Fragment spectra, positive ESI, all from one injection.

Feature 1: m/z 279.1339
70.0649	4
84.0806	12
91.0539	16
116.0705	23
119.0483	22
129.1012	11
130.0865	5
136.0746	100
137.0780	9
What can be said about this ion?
Level 3: C14H18N2O4 | [M+H]+ | tyrosyl-proline or isomer | NC(Cc1ccc(O)cc1)C(=O)N1CCCC1C(=O)O. (Organic acids and derivatives > Carboxylic acids and derivatives). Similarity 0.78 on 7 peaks. It comes off at 40 s.
Annotated peaks: m/z 136.0746 C8H10NO+ (loss of C6H9NO3) | m/z 119.0483 C8H7O+ (loss of C6H12N2O3) | m/z 116.0705 C5H10NO2+ (loss of C9H9NO2) | m/z 91.0539 C7H7+ (loss of C7H12N2O4) | m/z 70.0649 C4H8N+

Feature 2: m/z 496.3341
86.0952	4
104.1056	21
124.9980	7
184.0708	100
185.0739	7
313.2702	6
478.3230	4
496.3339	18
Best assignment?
Composition C24H51NO7P+; not identified further. Class: Glycerophospholipids. It comes off at 390 s.
Annotated peaks: m/z 496.3339 C24H51NO7P+ (precursor) | m/z 478.3230 C24H49NO6P+ (loss of H2O) | m/z 313.2702 C19H37O3+ (loss of C5H14NO4P) | m/z 184.0708 C5H15NO4P+ | m/z 124.9980 C2H6O4P+ | m/z 104.1056 C5H14NO+ | m/z 86.0952 C5H12N+

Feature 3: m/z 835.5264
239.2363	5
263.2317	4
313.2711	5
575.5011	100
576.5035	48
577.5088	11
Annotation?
C43H80O13P+; most likely C43H79O13P as [M+H]+. No structure assigned. Class: Glycerophospholipids. It comes off at 563 s.
Annotated peaks: m/z 575.5011 C37H67O4+ | m/z 313.2711 C19H37O3+ | m/z 239.2363 C16H31O+

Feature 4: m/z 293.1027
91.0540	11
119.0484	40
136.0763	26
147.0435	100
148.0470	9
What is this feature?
Composition C15H17O6+; not identified further. Class: Cinnamic acids and derivatives. It comes off at 115 s.
Annotated peaks: m/z 147.0435 C9H7O2+ (loss of C6H10O4) | m/z 119.0484 C8H7O+ (loss of C7H10O5) | m/z 91.0540 C7H7+

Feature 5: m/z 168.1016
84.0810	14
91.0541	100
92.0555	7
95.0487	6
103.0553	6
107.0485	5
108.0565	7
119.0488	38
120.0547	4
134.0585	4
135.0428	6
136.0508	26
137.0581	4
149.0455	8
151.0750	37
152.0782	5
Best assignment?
Formula C9H13NO2, ion [M+H]+. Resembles 3-methoxytyramine (COc1cc(CCN)ccc1O) but not peak for peak; possibly an isomer. Class: Phenols. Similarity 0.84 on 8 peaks. It comes off at 26 s.
Annotated peaks: m/z 151.0750 C9H11O2+ (loss of NH3) | m/z 137.0581 C8H9O2+ (loss of CH5N) | m/z 119.0488 C8H7O+ (loss of CH7NO) | m/z 103.0553 C8H7+ (loss of CH7NO2) | m/z 95.0487 C6H7O+ (loss of C3H7NO) | m/z 91.0541 C7H7+ (loss of C2H7NO2)

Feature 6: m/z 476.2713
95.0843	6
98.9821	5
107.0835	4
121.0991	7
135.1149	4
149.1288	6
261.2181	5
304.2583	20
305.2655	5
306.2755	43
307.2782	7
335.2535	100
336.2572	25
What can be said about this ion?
C23H43NO7P+; most likely C23H42NO7P as [M+H]+. No structure assigned. Class: Glycerophospholipids. It comes off at 356 s.
Annotated peaks: m/z 335.2535 C21H35O3+ (loss of C2H8NO4P) | m/z 306.2755 C20H36NO+ (loss of C3H7O6P) | m/z 305.2655 C17H37O4+ (loss of C6H6NO3P) | m/z 261.2181 C18H29O+ | m/z 135.1149 C10H15+ | m/z 121.0991 C9H13+ | m/z 107.0835 C8H11+ | m/z 95.0843 C7H11+

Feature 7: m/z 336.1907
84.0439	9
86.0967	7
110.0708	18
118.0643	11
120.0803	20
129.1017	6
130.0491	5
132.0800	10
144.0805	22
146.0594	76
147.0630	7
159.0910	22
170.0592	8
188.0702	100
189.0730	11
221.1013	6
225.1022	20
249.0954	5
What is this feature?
C17H26N3O4+; most likely C17H25N3O4 as [M+H]+. No structure assigned. It comes off at 142 s.
Annotated peaks: m/z 225.1022 C14H13N2O+ (loss of C3H13NO3) | m/z 188.0702 C11H10NO2+ (loss of C6H16N2O2) | m/z 170.0592 C11H8NO+ (loss of C6H18N2O3) | m/z 159.0910 C10H11N2+ (loss of C7H15NO4) | m/z 146.0594 C9H8NO+ (loss of C8H18N2O3) | m/z 144.0805 C10H10N+ (loss of C7H16N2O4) | m/z 132.0800 C9H10N+ | m/z 130.0491 C5H8NO3+ | m/z 118.0643 C8H8N+ | m/z 110.0708 C5H8N3+ | m/z 86.0967 C5H12N+ | m/z 84.0439 C4H6NO+

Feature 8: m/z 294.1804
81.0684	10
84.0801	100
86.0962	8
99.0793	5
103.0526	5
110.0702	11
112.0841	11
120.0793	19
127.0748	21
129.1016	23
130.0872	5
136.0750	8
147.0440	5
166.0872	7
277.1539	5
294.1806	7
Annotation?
Precursor ion composition C15H24N3O3+; no structure assigned. It comes off at 162 s.
Annotated peaks: m/z 294.1806 C15H24N3O3+ (precursor) | m/z 277.1539 C15H21N2O3+ (loss of NH3) | m/z 166.0872 C9H12NO2+ (loss of C6H12N2O) | m/z 147.0440 C9H7O2+ (loss of C6H17N3O) | m/z 136.0750 C8H10NO+ (loss of C7H14N2O2) | m/z 130.0872 C6H12NO2+ (loss of C9H12N2O) | m/z 127.0748 C7H11O2+ (loss of C8H13N3O) | m/z 110.0702 C5H8N3+ (loss of C10H16O3) | m/z 103.0526 C8H7+ (loss of C7H17N3O3) | m/z 99.0793 C6H11O+ (loss of C9H13N3O2) | m/z 86.0962 C5H12N+ | m/z 84.0801 C5H10N+ | m/z 81.0684 C6H9+

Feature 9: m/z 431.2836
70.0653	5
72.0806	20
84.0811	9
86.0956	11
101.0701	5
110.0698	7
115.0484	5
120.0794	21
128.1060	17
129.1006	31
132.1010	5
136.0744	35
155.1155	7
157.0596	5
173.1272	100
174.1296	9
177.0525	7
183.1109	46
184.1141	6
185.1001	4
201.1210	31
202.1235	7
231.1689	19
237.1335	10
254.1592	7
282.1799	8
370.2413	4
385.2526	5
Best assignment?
C20H39N4O6+; most likely C20H38N4O6 as [M+H]+. No structure assigned. It comes off at 184 s.
Annotated peaks: m/z 282.1799 C14H24N3O3+ (loss of C6H15NO3) | m/z 254.1592 C10H24NO6+ (loss of C10H15N3) | m/z 231.1689 C11H23N2O3+ | m/z 201.1210 C9H17N2O3+ | m/z 183.1109 C9H15N2O2+ | m/z 173.1272 C8H17N2O2+ | m/z 157.0596 C6H9N2O3+ | m/z 136.0744 C8H10NO+ | m/z 132.1010 C6H14NO2+ | m/z 128.1060 C7H14NO+ | m/z 115.0484 C4H7N2O2+ | m/z 110.0698 C5H8N3+ | m/z 101.0701 C4H9N2O+ | m/z 86.0956 C5H12N+ | m/z 84.0811 C5H10N+ | m/z 72.0806 C4H10N+ | m/z 70.0653 C4H8N+

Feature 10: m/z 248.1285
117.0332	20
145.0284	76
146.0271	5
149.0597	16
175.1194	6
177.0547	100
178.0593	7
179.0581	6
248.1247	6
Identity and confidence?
Composition C14H18NO3+; not identified further. It comes off at 112 s.
Annotated peaks: m/z 248.1247 C14H18NO3+ (precursor) | m/z 177.0547 C10H9O3+ (loss of C4H9N) | m/z 149.0597 C9H9O2+ (loss of C5H9NO) | m/z 145.0284 C9H5O2+ (loss of C5H13NO) | m/z 117.0332 C8H5O+ (loss of C6H13NO2)

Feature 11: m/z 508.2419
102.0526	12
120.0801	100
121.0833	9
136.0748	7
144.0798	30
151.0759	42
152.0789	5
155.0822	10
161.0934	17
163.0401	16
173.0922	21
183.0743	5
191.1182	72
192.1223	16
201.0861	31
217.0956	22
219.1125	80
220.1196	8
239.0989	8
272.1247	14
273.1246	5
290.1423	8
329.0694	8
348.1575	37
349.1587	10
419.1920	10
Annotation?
C23H34N5O8+; most likely C23H33N5O8 as [M+H]+. No structure assigned. It comes off at 96 s.
Ranked candidates for C23H33N5O8 [M+H]+: CC(N)C(=O)NC(Cc1ccccc1)C(=O)NC(CCC(=O)O)C(=O)NC(C)C(=O)NC(C)C(=O)O (in silico) 0.16 | none of these 0.84
Annotated peaks: m/z 419.1920 C20H27N4O6+ (loss of C3H7NO2) | m/z 329.0694 C11H13N4O8+ (loss of C12H21N) | m/z 290.1423 C10H20N5O5+ | m/z 239.0989 C6H15N4O6+ | m/z 220.1196 C10H14N5O+ | m/z 219.1125 C12H15N2O2+ | m/z 217.0956 C12H13N2O2+ | m/z 201.0861 C8H13N2O4+ | m/z 191.1182 C11H15N2O+ | m/z 173.0922 C7H13N2O3+ | m/z 155.0822 C7H11N2O2+ | m/z 151.0759 C9H11O2+ | m/z 144.0798 C10H10N+ | m/z 136.0748 C8H10NO+

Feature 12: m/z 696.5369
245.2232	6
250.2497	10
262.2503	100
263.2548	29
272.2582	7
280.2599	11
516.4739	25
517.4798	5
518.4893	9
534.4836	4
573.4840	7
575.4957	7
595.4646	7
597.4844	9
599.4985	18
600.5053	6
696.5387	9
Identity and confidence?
Level 3: C40H73NO8 | [M+H]+ | HexCer 18:2;O2/16:1 or isomer. (hexosylceramide). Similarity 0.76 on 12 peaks. It comes off at 567 s.
Annotated peaks: m/z 696.5387 C40H74NO8+ (precursor) | m/z 534.4836 C34H64NO3+ (loss of C6H10O5) | m/z 518.4893 C34H64NO2+ (loss of C6H10O6) | m/z 516.4739 C34H62NO2+ (loss of C6H12O6) | m/z 280.2599 C18H34NO+ | m/z 272.2582 C16H34NO2+ | m/z 262.2503 C18H32N+ | m/z 250.2497 C17H32N+ | m/z 245.2232 C18H29+

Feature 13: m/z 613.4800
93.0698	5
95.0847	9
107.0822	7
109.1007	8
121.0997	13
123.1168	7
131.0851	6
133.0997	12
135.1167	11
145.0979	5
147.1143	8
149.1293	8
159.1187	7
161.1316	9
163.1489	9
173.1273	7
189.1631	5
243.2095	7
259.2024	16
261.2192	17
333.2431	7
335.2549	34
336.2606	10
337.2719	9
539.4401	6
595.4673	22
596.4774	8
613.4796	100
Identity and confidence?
C39H65O5+; most likely C39H64O5 as [M+H]+. No structure assigned. Class: Glycerolipids. It comes off at 543 s.
Annotated peaks: m/z 613.4796 C39H65O5+ (precursor) | m/z 595.4673 C39H63O4+ (loss of H2O) | m/z 539.4401 C36H59O3+ (loss of C3H6O2) | m/z 337.2719 C21H37O3+ | m/z 335.2549 C21H35O3+ | m/z 333.2431 C21H33O3+ | m/z 261.2192 C18H29O+ | m/z 259.2024 C18H27O+ | m/z 243.2095 C18H27+ | m/z 189.1631 C14H21+ | m/z 163.1489 C12H19+ | m/z 161.1316 C12H17+ | m/z 135.1167 C10H15+ | m/z 133.0997 C10H13+ | m/z 131.0851 C10H11+ | m/z 123.1168 C9H15+ | m/z 121.0997 C9H13+ | m/z 109.1007 C8H13+ | m/z 95.0847 C7H11+ | m/z 93.0698 C7H9+

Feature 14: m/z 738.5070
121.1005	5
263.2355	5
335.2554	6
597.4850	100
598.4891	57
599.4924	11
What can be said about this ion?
[M+H]+ of PE 36:5, C41H72NO8P (rule-based lipid annotation). It comes off at 580 s.
Annotated peaks: m/z 598.4891 C35H69NO4P+ (loss of C6H4O4) | m/z 597.4850 C39H65O4+ (loss of C2H8NO4P) | m/z 335.2554 C21H35O3+ | m/z 263.2355 C18H31O+ | m/z 121.1005 C9H13+

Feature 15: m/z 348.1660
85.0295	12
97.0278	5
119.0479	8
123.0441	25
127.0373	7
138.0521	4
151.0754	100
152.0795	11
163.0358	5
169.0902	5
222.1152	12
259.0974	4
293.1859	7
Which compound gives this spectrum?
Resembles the [M+NH4]+ spectrum of 3-[4-[(2S,3R,4S,5S,6R)-3,4,5-trihydroxy-6-(hydroxymethyl)oxan-2-yl]oxyphenyl]prop-2-enoic acid (O=C(O)C=Cc1ccc(OC2OC(CO)C(O)C(O)C2O)cc1, m/z 344.1340); the precursor differs by +H4. Formula C15H22O8, [M+NH4]+. The formula is firmer than the structure. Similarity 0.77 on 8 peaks. It comes off at 103 s.
Annotated peaks: m/z 151.0754 C9H11O2+ (loss of C6H15NO6) | m/z 127.0373 C6H7O3+ | m/z 123.0441 C7H7O2+ | m/z 119.0479 C8H7O+ | m/z 97.0278 C5H5O2+ | m/z 85.0295 C4H5O2+

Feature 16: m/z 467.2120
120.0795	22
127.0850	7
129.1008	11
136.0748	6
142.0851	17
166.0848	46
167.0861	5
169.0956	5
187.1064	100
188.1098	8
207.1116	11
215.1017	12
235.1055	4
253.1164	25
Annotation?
Composition C21H31N4O8+; not identified further. It comes off at 177 s.
Annotated peaks: m/z 253.1164 C12H17N2O4+ | m/z 235.1055 C12H15N2O3+ | m/z 215.1017 C9H15N2O4+ | m/z 207.1116 C11H15N2O2+ | m/z 187.1064 C8H15N2O3+ | m/z 169.0956 C8H13N2O2+ | m/z 166.0848 C9H12NO2+ | m/z 142.0851 C7H12NO2+ | m/z 136.0748 C8H10NO+ | m/z 127.0850 C6H11N2O+

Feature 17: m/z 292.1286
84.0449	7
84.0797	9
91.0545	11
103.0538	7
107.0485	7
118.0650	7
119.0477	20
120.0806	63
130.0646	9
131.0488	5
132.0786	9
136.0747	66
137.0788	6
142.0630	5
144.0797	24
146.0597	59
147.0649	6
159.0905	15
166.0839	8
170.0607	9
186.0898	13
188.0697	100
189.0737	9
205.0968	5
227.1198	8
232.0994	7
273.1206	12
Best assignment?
Composition C14H18N3O4+; not identified further. It comes off at 84 s.
Ranked candidates for C14H17N3O4 [M+H]+: NC(CO)C(=O)NC(Cc1c[nH]c2ccccc12)C(=O)O 0.30 | Trp-Ser, NC(Cc1c[nH]c2ccccc12)C(=O)NC(CO)C(=O)O 0.03 | none of these 0.67
Annotated peaks: m/z 205.0968 C11H13N2O2+ (loss of C3H5NO2) | m/z 188.0697 C11H10NO2+ (loss of C3H8N2O2) | m/z 186.0898 C12H12NO+ (loss of C2H6N2O3) | m/z 170.0607 C11H8NO+ (loss of C3H10N2O3) | m/z 166.0839 C9H12NO2+ (loss of C5H6N2O2) | m/z 159.0905 C10H11N2+ (loss of C4H7NO4) | m/z 146.0597 C9H8NO+ (loss of C5H10N2O3) | m/z 144.0797 C10H10N+ (loss of C4H8N2O4) | m/z 142.0630 C10H8N+ (loss of C4H10N2O4) | m/z 136.0747 C8H10NO+ (loss of C6H8N2O3) | m/z 131.0488 C9H7O+ (loss of C5H11N3O3) | m/z 130.0646 C9H8N+ (loss of C5H10N2O4) | m/z 119.0477 C8H7O+ (loss of C6H11N3O3) | m/z 118.0650 C8H8N+ (loss of C6H10N2O4) | m/z 107.0485 C7H7O+ (loss of C7H11N3O3) | m/z 103.0538 C8H7+ (loss of C6H11N3O4) | m/z 91.0545 C7H7+ | m/z 84.0797 C5H10N+ | m/z 84.0449 C4H6NO+

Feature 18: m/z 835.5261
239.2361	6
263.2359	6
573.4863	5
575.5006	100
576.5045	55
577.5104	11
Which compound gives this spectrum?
C43H80O13P+; most likely C43H79O13P as [M+H]+. No structure assigned. Class: Glycerophospholipids. It comes off at 526 s.
Annotated peaks: m/z 575.5006 C37H67O4+ | m/z 573.4863 C37H65O4+ | m/z 263.2359 C18H31O+ | m/z 239.2361 C16H31O+

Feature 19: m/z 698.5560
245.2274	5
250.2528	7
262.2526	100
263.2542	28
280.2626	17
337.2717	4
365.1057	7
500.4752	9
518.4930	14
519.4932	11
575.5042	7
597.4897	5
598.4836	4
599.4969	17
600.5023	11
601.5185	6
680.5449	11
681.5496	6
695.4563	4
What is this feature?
C40H76NO8+; most likely C40H75NO8 as [M+H]+. No structure assigned. Class: Sphingolipids. It comes off at 578 s.
Annotated peaks: m/z 680.5449 C40H74NO7+ (loss of H2O) | m/z 601.5185 C39H69O4+ (loss of CH7NO4) | m/z 600.5023 C38H66NO4+ (loss of C2H10O4) | m/z 599.4969 C39H67O4+ (loss of CH9NO4) | m/z 598.4836 C38H64NO4+ (loss of C2H12O4) | m/z 597.4897 C39H65O4+ (loss of CH11NO4) | m/z 575.5042 C37H67O4+ (loss of C3H9NO4) | m/z 519.4932 C38H63+ (loss of C2H13NO8) | m/z 518.4930 C34H64NO2+ (loss of C6H12O6) | m/z 337.2717 C21H37O3+ | m/z 280.2626 C18H34NO+ | m/z 262.2526 C18H32N+ | m/z 250.2528 C17H32N+ | m/z 245.2274 C18H29+

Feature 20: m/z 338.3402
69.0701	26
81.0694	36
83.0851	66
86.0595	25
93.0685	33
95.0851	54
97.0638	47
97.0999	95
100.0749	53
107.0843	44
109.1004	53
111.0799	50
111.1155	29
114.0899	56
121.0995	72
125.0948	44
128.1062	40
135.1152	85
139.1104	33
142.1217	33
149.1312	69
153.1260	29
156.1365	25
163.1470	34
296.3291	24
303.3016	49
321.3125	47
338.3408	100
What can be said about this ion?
Ion formula probably C22H44NO+. It comes off at 552 s.
Annotated peaks: m/z 338.3408 C22H44NO+ (precursor) | m/z 321.3125 C22H41O+ (loss of NH3) | m/z 303.3016 C22H39+ (loss of H2O + NH3) | m/z 296.3291 C20H42N+ (loss of C2H2O) | m/z 163.1470 C12H19+ (loss of C10H25NO) | m/z 156.1365 C9H18NO+ (loss of C13H26) | m/z 153.1260 C10H17O+ (loss of C12H27N) | m/z 149.1312 C11H17+ (loss of C11H27NO) | m/z 142.1217 C8H16NO+ (loss of C14H28) | m/z 139.1104 C9H15O+ (loss of C13H29N) | m/z 135.1152 C10H15+ | m/z 128.1062 C7H14NO+ | m/z 125.0948 C8H13O+ | m/z 121.0995 C9H13+ | m/z 114.0899 C6H12NO+ | m/z 111.1155 C8H15+ | m/z 111.0799 C7H11O+ | m/z 109.1004 C8H13+ | m/z 107.0843 C8H11+ | m/z 100.0749 C5H10NO+ | m/z 97.0999 C7H13+ | m/z 97.0638 C6H9O+ | m/z 95.0851 C7H11+ | m/z 93.0685 C7H9+ | m/z 86.0595 C4H8NO+ | m/z 83.0851 C6H11+ | m/z 81.0694 C6H9+ | m/z 69.0701 C5H9+

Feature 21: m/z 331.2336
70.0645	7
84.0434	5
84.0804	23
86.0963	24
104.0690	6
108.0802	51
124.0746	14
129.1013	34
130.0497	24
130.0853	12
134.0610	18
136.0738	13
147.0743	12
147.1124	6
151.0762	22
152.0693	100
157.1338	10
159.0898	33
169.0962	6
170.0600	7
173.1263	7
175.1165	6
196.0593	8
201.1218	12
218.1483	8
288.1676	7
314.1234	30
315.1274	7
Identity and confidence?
C15H31N4O4+; most likely C15H30N4O4 as [M+H]+. No structure assigned. It comes off at 23 s.
Annotated peaks: m/z 218.1483 C9H20N3O3+ (loss of C6H11NO) | m/z 201.1218 C9H17N2O3+ (loss of C6H14N2O) | m/z 175.1165 C6H15N4O2+ (loss of C9H16O2) | m/z 173.1263 C8H17N2O2+ (loss of C7H14N2O2) | m/z 170.0600 C11H8NO+ (loss of C4H23N3O3) | m/z 169.0962 C8H13N2O2+ (loss of C7H18N2O2) | m/z 159.0898 C10H11N2+ (loss of C5H20N2O4) | m/z 157.1338 C8H17N2O+ (loss of C7H14N2O3) | m/z 152.0693 C8H10NO2+ (loss of C7H21N3O2) | m/z 151.0762 C9H11O2+ (loss of C6H20N4O2) | m/z 147.1124 C6H15N2O2+ (loss of C9H16N2O2) | m/z 147.0743 C5H11N2O3+ (loss of C10H20N2O) | m/z 134.0610 C8H8NO+ (loss of C7H23N3O3) | m/z 130.0853 C6H12NO2+ | m/z 130.0497 C5H8NO3+ | m/z 124.0746 C7H10NO+ | m/z 108.0802 C7H10N+ | m/z 86.0963 C5H12N+ | m/z 84.0804 C5H10N+ | m/z 84.0434 C4H6NO+ | m/z 70.0645 C4H8N+

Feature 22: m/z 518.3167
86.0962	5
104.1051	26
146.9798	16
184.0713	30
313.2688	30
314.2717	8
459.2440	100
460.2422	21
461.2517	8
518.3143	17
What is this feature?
Lipid LPC 16:0 (C24H50NO7P, [M+Na]+); chains and positions are not fixed. It comes off at 390 s.
Annotated peaks: m/z 518.3143 C24H50NNaO7P+ (precursor) | m/z 460.2422 C20H40NNaO7P+ (loss of C4H10) | m/z 459.2440 C21H41NaO7P+ (loss of C3H9N) | m/z 104.1051 C5H14NO+ | m/z 86.0962 C5H12N+

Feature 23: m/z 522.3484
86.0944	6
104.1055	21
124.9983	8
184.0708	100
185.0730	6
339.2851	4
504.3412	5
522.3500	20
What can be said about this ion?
Composition C26H53NO7P+; not identified further. Class: Glycerophospholipids. It comes off at 400 s.
Annotated peaks: m/z 522.3500 C26H53NO7P+ (precursor) | m/z 504.3412 C26H51NO6P+ (loss of H2O) | m/z 339.2851 C21H39O3+ (loss of C5H14NO4P) | m/z 184.0708 C5H15NO4P+ | m/z 124.9983 C2H6O4P+ | m/z 104.1055 C5H14NO+

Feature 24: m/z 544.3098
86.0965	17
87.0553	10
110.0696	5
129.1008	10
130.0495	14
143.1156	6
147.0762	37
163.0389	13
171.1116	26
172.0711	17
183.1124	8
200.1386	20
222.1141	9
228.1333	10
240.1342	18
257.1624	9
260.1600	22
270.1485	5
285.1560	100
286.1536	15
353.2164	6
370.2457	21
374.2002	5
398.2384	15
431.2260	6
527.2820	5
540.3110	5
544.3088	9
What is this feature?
C23H42N7O8+; most likely C23H41N7O8 as [M+H]+. No structure assigned. It comes off at 135 s.
Annotated peaks: m/z 544.3088 C23H42N7O8+ (precursor) | m/z 527.2820 C23H39N6O8+ (loss of NH3) | m/z 398.2384 C18H32N5O5+ (loss of C5H10N2O3) | m/z 286.1536 C16H20N3O2+ | m/z 240.1342 C11H18N3O3+ | m/z 228.1333 C10H18N3O3+ | m/z 200.1386 C9H18N3O2+ | m/z 183.1124 C9H15N2O2+ | m/z 172.0711 C6H10N3O3+ | m/z 171.1116 C8H15N2O2+ | m/z 163.0389 C9H7O3+ | m/z 147.0762 C5H11N2O3+ | m/z 130.0495 C5H8NO3+ | m/z 110.0696 C5H8N3+ | m/z 87.0553 C3H7N2O+ | m/z 86.0965 C5H12N+

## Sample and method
Source: Solanum tuberosum
Acquired on: maXis
Preparation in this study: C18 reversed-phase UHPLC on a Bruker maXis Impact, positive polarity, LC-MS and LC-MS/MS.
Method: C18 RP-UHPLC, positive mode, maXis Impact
Dataset: Food potato 2018
